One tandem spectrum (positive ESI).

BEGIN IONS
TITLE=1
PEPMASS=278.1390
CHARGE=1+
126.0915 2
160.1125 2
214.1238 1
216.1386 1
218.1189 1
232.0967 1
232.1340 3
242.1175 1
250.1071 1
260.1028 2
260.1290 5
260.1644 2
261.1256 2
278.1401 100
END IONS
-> C15H20NO4+; most likely C15H19NO4 as [M+H]+. No structure assigned. (p = 0.82). RT = 1.8 min.
Fragment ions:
126.0915 C7H12NO+
160.1125 C11H14N+
214.1238 C14H16NO+
216.1386 C14H18NO+
232.0967 C13H14NO3+
232.1340 C14H18NO2+
242.1175 C15H16NO2+
250.1071 C13H16NO4+
260.1290 C15H18NO3+
278.1401 precursor

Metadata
Source given for the study: environmental samples
Mass spectrometer: Q Exactive
Study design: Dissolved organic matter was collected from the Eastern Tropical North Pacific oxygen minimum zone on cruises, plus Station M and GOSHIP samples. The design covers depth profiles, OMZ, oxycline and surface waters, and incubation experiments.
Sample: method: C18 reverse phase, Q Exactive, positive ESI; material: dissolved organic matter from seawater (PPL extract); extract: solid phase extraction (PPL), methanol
Project: Lab ETNP 2017 and 2018
Repository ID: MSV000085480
